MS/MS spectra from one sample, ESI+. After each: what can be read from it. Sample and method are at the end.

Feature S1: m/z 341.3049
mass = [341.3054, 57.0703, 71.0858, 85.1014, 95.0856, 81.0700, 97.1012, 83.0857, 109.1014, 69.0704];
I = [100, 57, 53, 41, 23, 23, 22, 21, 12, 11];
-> Composition C21H41O3+; not identified further. Class: Glycerolipids. Observed at 6.7 min.
Annotated peaks: 341.3054 precursor; 109.1014 C8H13+; 97.1012 C7H13+; 95.0856 C7H11+; 85.1014 C6H13+; 83.0857 C6H11+; 81.0700 C6H9+; 71.0858 C5H11+; 69.0704 C5H9+; 57.0703 C4H9+

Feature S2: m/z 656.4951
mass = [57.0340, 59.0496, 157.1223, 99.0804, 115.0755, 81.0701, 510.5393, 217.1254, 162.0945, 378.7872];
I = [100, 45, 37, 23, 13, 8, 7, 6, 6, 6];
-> Likely formula C33H66O11 ([M+NH4]+, ion C33H70NO11+). Class: Organooxygen compounds. Observed at 6.7 min.
Annotated peaks: 157.1223 C9H17O2+; 115.0755 C6H11O2+; 99.0804 C6H11O+; 81.0701 C6H9+; 59.0496 C3H7O+; 57.0340 C3H5O+
Chance of each structure for C33H66O11 [M+NH4]+: C=CCOCC(C)OCC(C)OCC(C)OCC(C)OCC(C)OCC(C)OCC(C)OCC(C)OCC(C)OCC(C)O (in silico), p=0.10; C=CCOC(C)COC(C)COC(C)COC(C)COC(C)COC(C)COC(C)COC(C)COC(C)COC(C)CO (in silico), p=0.08; CCC(C)(C)C(=O)OCC(C)OCC(C)OCC(C)OCC(C)OCC(C)OCC(C)OCC(C)OCC(C)OCC(C)O, p=0.03; C=CCOCCCOCCCOCCCOCCCOCCCOCCCOCCCOCCCOCCCOCC(C)O, p=0.03; not listed, p=0.76

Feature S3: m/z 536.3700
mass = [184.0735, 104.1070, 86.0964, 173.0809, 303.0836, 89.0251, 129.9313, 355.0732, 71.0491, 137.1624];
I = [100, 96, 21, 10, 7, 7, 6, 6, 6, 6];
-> lysophosphatidylcholine; LPC 19:1; C27H54NO7P; [M+H]+. Observed at 6.7 min.
Annotated peaks: 184.0735 C5H15NO4P+; 173.0809 C8H13O4+; 104.1070 C5H14NO+; 86.0964 C5H12N+; 71.0491 C4H7O+

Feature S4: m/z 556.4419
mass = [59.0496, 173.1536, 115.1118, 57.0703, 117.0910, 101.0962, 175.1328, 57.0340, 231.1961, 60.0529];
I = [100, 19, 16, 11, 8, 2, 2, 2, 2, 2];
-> Likely formula C28H58O9 ([M+NH4]+, ion C28H62NO9+). Class: Organooxygen compounds. Observed at 6.7 min.
Annotated peaks: 173.1536 C10H21O2+; 117.0910 C6H13O2+; 115.1118 C7H15O+; 59.0496 C3H7O+; 57.0703 C4H9+
Chance of each structure for C28H58O9 [M+NH4]+: CCCCOCC(C)OCC(C)OCC(C)OCC(C)OCC(C)OCC(C)OCC(C)OCC(C)O, p=0.49; CCCCOC(C)COC(C)COC(C)COC(C)COC(C)COC(C)COC(C)COC(C)CO, p=0.08; not listed, p=0.43

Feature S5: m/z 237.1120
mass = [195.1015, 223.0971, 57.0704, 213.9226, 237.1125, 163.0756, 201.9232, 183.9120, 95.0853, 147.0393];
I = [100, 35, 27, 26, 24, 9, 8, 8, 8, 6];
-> Composition C13H17O4+; not identified further. Observed at 6.7 min.
Annotated peaks: 237.1125 precursor; 223.0971 C12H15O4+; 195.1015 C11H15O3+; 163.0756 C10H11O2+; 95.0853 C7H11+; 57.0704 C4H9+
Chance of each structure for C13H16O4 [M+H]+: (3,5-dimethoxy-2-prop-2-enylphenyl) acetate, C=CCc1c(OC)cc(OC)cc1OC(C)=O, p=0.10; C=CCc1cc(OC)c(OC(C)=O)c(OC)c1, p=0.08; 4-(3,4,5-trimethoxyphenyl)but-3-en-2-one, COc1cc(C=CC(C)=O)cc(OC)c1OC, p=0.04; not listed, p=0.78

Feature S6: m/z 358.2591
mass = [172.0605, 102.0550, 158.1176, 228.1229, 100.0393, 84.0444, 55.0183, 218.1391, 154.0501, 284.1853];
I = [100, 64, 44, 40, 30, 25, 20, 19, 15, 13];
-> Likely formula C19H35NO5 ([M+H]+, ion C19H36NO5+). Class: Carboxylic acids and derivatives. Observed at 6.8 min.
Annotated peaks: 284.1853 C15H26NO4+; 228.1229 C11H18NO4+; 218.1391 C10H20NO4+; 172.0605 C7H10NO4+; 158.1176 C8H16NO2+; 154.0501 C7H8NO3+; 102.0550 C4H8NO2+; 100.0393 C4H6NO2+; 84.0444 C4H6NO+; 55.0183 C3H3O+

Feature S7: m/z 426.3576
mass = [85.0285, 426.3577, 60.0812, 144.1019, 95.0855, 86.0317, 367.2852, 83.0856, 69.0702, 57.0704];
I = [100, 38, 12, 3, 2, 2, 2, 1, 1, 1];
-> Composition C25H48NO4+; not identified further. Class: Fatty Acyls. Observed at 6.8 min.
Annotated peaks: 426.3577 precursor; 85.0285 C4H5O2+; 60.0812 C3H10N+

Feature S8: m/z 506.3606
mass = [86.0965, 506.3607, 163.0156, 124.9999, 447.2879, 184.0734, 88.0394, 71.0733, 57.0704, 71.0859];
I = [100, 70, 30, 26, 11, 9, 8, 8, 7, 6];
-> Composition C26H53NO6P+; not identified further. Observed at 6.8 min.
Annotated peaks: 506.3607 precursor; 447.2879 C23H44O6P+; 184.0734 C5H15NO4P+; 163.0156 C5H8O4P+; 124.9999 C2H6O4P+; 88.0394 C3H6NO2+; 86.0965 C5H12N+; 71.0859 C5H11+; 57.0704 C4H9+

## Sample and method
Organism or sample type: Mus musculus
Mass spectrometer: Q Exactive
Preparation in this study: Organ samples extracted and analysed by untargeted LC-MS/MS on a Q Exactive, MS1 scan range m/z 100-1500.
Sample: sex: female; material: blood
Data set: ABX 3D Mouse Plates 22-28
Repository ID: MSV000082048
